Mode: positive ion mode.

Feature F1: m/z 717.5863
(125.0001,0.01)|(184.0737,0.48) = C5H15NO4P+|(185.0775,0.01)|(699.5814,0.10) = C40H80N2O5P+ loss of H2O|(717.5897,1.00) = C40H82N2O6P+ (precursor)
-> Fragments are those of a sphingomyelin. Mass fits SM 35:1;O2, C40H81N2O6P, as [M+H]+. tR 5.7 min.

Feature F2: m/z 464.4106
(163.1127,0.02)|(165.0909,0.13) = C10H13O2+|(429.3735,1.00) = C29H49O2+ loss of H2O + NH3|(447.3496,0.10)|(447.3851,0.05) = C29H51O3+ loss of NH3
-> Ion formula C29H54NO3+; adduct and structure open. tR 5.5 min.

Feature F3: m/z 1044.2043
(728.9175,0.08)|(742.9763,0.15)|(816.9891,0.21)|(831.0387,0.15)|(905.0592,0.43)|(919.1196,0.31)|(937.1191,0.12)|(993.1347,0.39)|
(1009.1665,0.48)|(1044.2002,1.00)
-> Unknown. tR 7.6 min.

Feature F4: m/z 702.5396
(279.2657,0.02)|(311.2588,0.02) = C19H35O3+|(313.2755,0.07) = C19H37O3+|(339.2900,0.30) = C21H39O3+|(364.2636,0.15)|(390.2773,0.04) = C20H41NO4P+|(429.0882,0.02)|(462.3022,0.03)|
(561.5255,0.12) = C37H69O3+ loss of C2H8NO4P|(702.5406,1.00) = C39H77NO7P+ (precursor)
-> Ion C39H77NO7P+, likely [M+H]+ of C39H76NO7P; structure open. Class: Glycerophospholipids. tR 7.2 min.

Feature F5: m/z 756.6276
(184.0732,0.08)|(236.2365,0.22) = C16H30N+|(363.2929,0.12) = C26H37N+•|(365.2978,0.08)|(393.2922,0.14)|(558.5653,0.14)|(576.5709,0.41) = C38H74NO2+ loss of C6H12O6|(594.5725,0.08)|
(615.5724,0.40) = C41H75O3+ loss of C3H11NO5|(738.6248,1.00) = C44H84NO7+ loss of H2O
-> Ion C44H86NO8+, likely [M+H]+ of C44H85NO8; structure open. tR 7.5 min.

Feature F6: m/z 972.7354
(184.0735,0.07)|(264.2674,0.16) = C18H34N+|(612.6052,0.13)|(630.6184,0.82) = C42H80NO2+|(648.6213,0.11)|(648.6447,0.04)|(792.6784,0.04)|(912.6545,0.34)|
(954.7252,0.92) = C54H100NO12+ loss of H2O|(972.7362,1.00) = C54H102NO13+ (precursor)
-> C54H101NO13, [M+H]+: Hex2Cer 18:1;O2/24:1 or an isomer (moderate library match). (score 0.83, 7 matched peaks). tR 7.7 min.

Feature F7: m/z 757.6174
(125.0001,0.03)|(184.0733,1.00) = C5H15NO4P+|(185.0772,0.04)
-> Lipid: SM 38:2;O2 (C43H85N2O6P, [M+H]+). tR 6.3 min.

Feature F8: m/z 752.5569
(203.1786,0.02) = C15H23+|(269.2263,0.02)|(294.3152,0.03) = C20H40N+|(307.2994,0.03) = C21H39O+|(361.2734,0.53) = C23H37O3+|(392.2921,0.34) = C20H43NO4P+|(484.2821,0.06) = C25H43NO6P+|(611.5389,0.22) = C41H71O3+ loss of C2H8NO4P|
(734.5490,0.03) = C43H77NO6P+ loss of H2O|(752.5562,1.00) = C43H79NO7P+ (precursor)
-> [M+H]+ of PE O-38:5, C43H78NO7P. tR 7.3 min.

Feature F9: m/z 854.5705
(184.0727,0.13) = C5H15NO4P+|(577.5181,0.30) = C37H69O4+|(794.4977,0.01)|(801.5568,0.01)|(836.5928,0.01)|(836.6268,0.02)|(837.5472,0.04) = C43H82O13P+ loss of NH3|(851.8264,0.01)|
(854.5681,1.00) = C43H85NO13P+ (precursor)
-> The ion is best explained as C43H85NO13P+. tR 5.7 min.

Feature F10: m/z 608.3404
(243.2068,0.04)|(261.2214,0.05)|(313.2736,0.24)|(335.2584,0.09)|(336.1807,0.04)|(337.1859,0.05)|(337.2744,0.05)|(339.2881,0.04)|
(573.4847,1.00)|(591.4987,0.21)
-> No confident match or formula. tR 7.4 min.

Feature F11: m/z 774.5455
(184.0727,0.06) = C5H15NO4P+|(385.2738,0.33)|(390.2763,0.16) = C20H41NO4P+|(508.2804,0.02) = C27H43NO6P+|(633.5221,0.12)|(760.5862,0.03)|(761.5862,0.03)|(762.5953,0.02)|
(770.6028,0.03)|(774.5462,1.00) = C45H77NO7P+ (precursor)
-> Ion formula C45H77NO7P+; adduct and structure open. Class: Glycerophospholipids. tR 6.7 min.

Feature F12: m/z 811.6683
(86.0977,0.02)|(124.9998,0.04) = C2H6O4P+|(184.0729,0.56) = C5H15NO4P+|(184.9618,0.03)|(793.6559,0.13) = C47H90N2O5P+ loss of H2O|(809.0607,0.09)|(811.6635,1.00) = C47H92N2O6P+ (precursor)
-> [M+H]+ of SM 42:3;O2, C47H91N2O6P (rule-based lipid annotation). Sum composition; the individual chains are not resolved. tR 7.3 min.

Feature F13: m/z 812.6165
(86.0980,0.01)|(125.0004,0.02) = C2H6O4P+|(184.0736,0.29) = C5H15NO4P+|(184.9623,0.01)|(524.3706,0.02) = C26H55NO7P+|(528.3432,0.01)|(629.5499,0.01)|(810.0089,0.07)|
(812.6140,1.00) = C46H87NO8P+ (precursor)
-> [M+H]+ of PC 38:3, C46H86NO8P (rule-based lipid annotation). tR 7.1 min.

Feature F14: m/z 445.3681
(139.0758,0.11) = C8H11O2+|(149.1331,0.04) = C11H17+|(163.1468,0.03)|(165.0916,0.04) = C10H13O2+|(193.0919,0.03)|(289.2910,0.10) = C21H37+ loss of C8H12O3|(307.3014,0.12) = C21H39O+ loss of C8H10O2|(417.3752,0.10) = C28H49O2+ loss of CO|
(427.3584,0.08) = C29H47O2+ loss of H2O|(445.3686,1.00) = C29H49O3+ (precursor)
-> Ion formula C29H49O3+; adduct and structure open. tR 6.0 min.

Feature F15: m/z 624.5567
(325.2756,0.09) = C20H37O3+|(327.2879,0.11) = C20H39O3+|(337.2744,0.10) = C21H37O3+|(339.2885,0.10) = C21H39O3+|(550.6159,0.07)|(589.5174,1.00) = C38H69O4+ loss of H2O + NH3|(593.0403,0.02)|(607.5308,0.05) = C38H71O5+ loss of NH3|
(607.6401,0.02)|(624.5538,0.33) = C38H74NO5+ (precursor)
-> Ion C38H74NO5+, likely [M+NH4]+ of C38H70O5; structure open. tR 7.9 min.

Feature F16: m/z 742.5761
(124.9992,0.02)|(184.0727,0.41) = C5H15NO4P+|(480.3425,0.02)|(502.3284,0.03) = C26H49NO6P+|(601.5174,0.35) = C39H69O4+ loss of C3H12NO3P|(740.1860,0.04)|(742.5693,1.00) = C42H81NO7P+ (precursor)
-> ether phosphatidylcholine; PC O-34:3; C42H80NO7P; [M+H]+. tR 6.6 min.

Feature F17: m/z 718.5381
(184.0736,0.44) = C5H15NO4P+|(577.5198,1.00) = C37H69O4+ loss of C2H8NO4P
-> Ion formula C39H77NO8P+; adduct and structure open. tR 6.9 min.

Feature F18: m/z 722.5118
(159.1193,0.01)|(184.0736,0.02) = C5H15NO4P+|(266.2837,0.01) = C18H36N+|(279.2676,0.01) = C19H35O+|(359.2574,0.28) = C23H35O3+|(364.2633,0.19)|(482.2646,0.03) = C25H41NO6P+|(581.4935,0.11) = C39H65O3+ loss of C2H8NO4P|
(704.4856,0.02)|(722.5117,1.00) = C41H73NO7P+ (precursor)
-> Ion formula C41H73NO7P+; adduct and structure open. Class: Glycerophospholipids. tR 6.4 min.

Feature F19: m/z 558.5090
(285.2424,0.19) = C17H33O3+|(313.2743,0.22) = C19H37O3+|(523.4720,1.00) = C33H63O4+ loss of H2O + NH3|(541.4798,0.05) = C33H65O5+ loss of NH3|(558.5067,0.08) = C33H68NO5+ (precursor)
-> diacylglycerol; DG 14:0_16:0; C33H64O5; [M+NH4]+. tR 7.4 min.

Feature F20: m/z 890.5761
(327.2897,0.06) = C20H39O3+|(613.5183,1.00) = C40H69O4+|(873.5508,0.19) = C46H82O13P+ loss of NH3|(890.5733,0.20) = C46H85NO13P+ (precursor)
-> Ion C46H85NO13P+, likely [M+NH4]+ of C46H81O13P; structure open. tR 5.6 min.

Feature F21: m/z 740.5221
(313.2753,0.11) = C19H37O3+|(599.5039,1.00) = C39H67O4+ loss of C2H8NO4P|(740.5233,0.58) = C41H75NO8P+ (precursor)
-> Ion formula C41H75NO8P+; adduct and structure open. tR 6.4 min.

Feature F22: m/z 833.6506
(650.5830,0.13)|(774.5765,0.23) = C44H82NNaO6P+ loss of C3H9N|(830.9721,0.01)|(833.6497,1.00) = C47H91N2NaO6P+ (precursor)
-> [M+Na]+ of SM 42:3;O2, C47H91N2O6P. tR 7.4 min.

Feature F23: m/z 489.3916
(131.0858,0.04) = C10H11+|(149.0956,0.04) = C10H13O+|(165.0906,0.05) = C10H13O2+|(177.0909,0.15) = C11H13O2+|(191.1420,0.04)|(233.1544,0.03) = C15H21O2+|(359.2967,0.03) = C24H39O2+ loss of C7H14O2|(401.3768,0.03) = C28H49O+ loss of C3H4O3|
(429.3729,0.72) = C29H49O2+ loss of C2H4O2|(489.3936,1.00) = C31H53O4+ (precursor)
-> Ion formula C31H53O4+; adduct and structure open. tR 5.8 min.

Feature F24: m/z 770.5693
(184.0738,1.00) = C5H15NO4P+|(502.3274,0.04)|(629.5501,0.67) = C41H73O4+ loss of C2H8NO4P|(762.5966,0.04)|(768.1353,0.04)
-> Ion formula C43H81NO8P+; adduct and structure open. tR 7.2 min.

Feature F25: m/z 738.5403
(203.1827,0.02)|(269.2270,0.01) = C20H29+|(280.3030,0.02)|(293.2908,0.02)|(361.2740,0.34) = C23H37O3+|(378.2765,0.19) = C19H41NO4P+|(484.2848,0.03) = C25H43NO6P+|(597.5215,0.11) = C40H69O3+ loss of C2H8NO4P|
(720.5309,0.01) = C42H75NO6P+ loss of H2O|(738.5430,1.00) = C42H77NO7P+ (precursor)
-> Ion C42H77NO7P+, likely [M+H]+ of C42H76NO7P; structure open. tR 7.0 min.

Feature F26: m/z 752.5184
(146.9817,0.02) = C2H5NaO4P+|(184.0750,0.01)|(547.4750,0.04)|(563.5037,0.01)|(569.4517,0.13)|(693.4449,0.17) = C37H67NaO8P+ loss of C3H9N|(750.0922,0.01)|(752.5212,1.00) = C40H76NNaO8P+ (precursor)
-> Ion C40H76NNaO8P+, likely [M+Na]+ of C40H76NO8P; structure open. tR 5.6 min.

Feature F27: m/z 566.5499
(224.2369,0.03)|(236.2374,0.16) = C16H30N+|(252.2669,0.06)|(264.2686,0.41) = C18H34N+|(278.2798,0.03)|(282.2816,0.04)|(518.5314,0.05) = C35H68NO+ loss of CH4O2|(530.5259,0.12)|
(548.5428,1.00) = C36H70NO2+ loss of H2O
-> Level 3: Cer 36:1;O2 | C36H71NO3 | [M+H]+. Sum composition; the individual chains are not resolved. tR 7.5 min.

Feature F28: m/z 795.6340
(184.0732,0.02)|(612.5667,0.11)|(736.5593,0.21) = C41H80NNaO6P+ loss of C3H9N|(795.6306,1.00) = C44H89N2NaO6P+ (precursor)
-> Ion C44H89N2NaO6P+, likely [M+Na]+ of C44H89N2O6P; structure open. tR 7.6 min.

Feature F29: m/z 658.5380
(201.1604,0.02)|(203.1785,0.04) = C15H23+|(269.2265,0.06) = C20H29+|(287.2366,0.13) = C20H31O+|(337.2726,0.66) = C21H37O3+|(339.2890,0.12) = C21H39O3+|(361.2729,0.10) = C23H37O3+|(623.5022,0.54) = C41H67O4+ loss of H2O + NH3|
(641.5144,0.51) = C41H69O5+ loss of NH3|(658.5359,1.00) = C41H72NO5+ (precursor)
-> Lipid: DG 18:2_20:4 (C41H68O5, [M+NH4]+). tR 7.3 min.

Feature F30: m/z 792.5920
(184.0733,0.42) = C5H15NO4P+|(185.0758,0.02)|(758.5677,0.46)|(759.5713,0.37)|(760.5720,0.01)|(782.5655,0.03)|(783.5677,0.04)|(784.5785,0.05)|
(785.5844,0.03)|(792.5880,1.00) = C46H83NO7P+ (precursor)
-> Lipid: PC O-38:6 (C46H82NO7P, [M+H]+). tR 6.3 min.

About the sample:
Run details: run type: pooled QC; method: reversed phase LC-QTOF
Dataset: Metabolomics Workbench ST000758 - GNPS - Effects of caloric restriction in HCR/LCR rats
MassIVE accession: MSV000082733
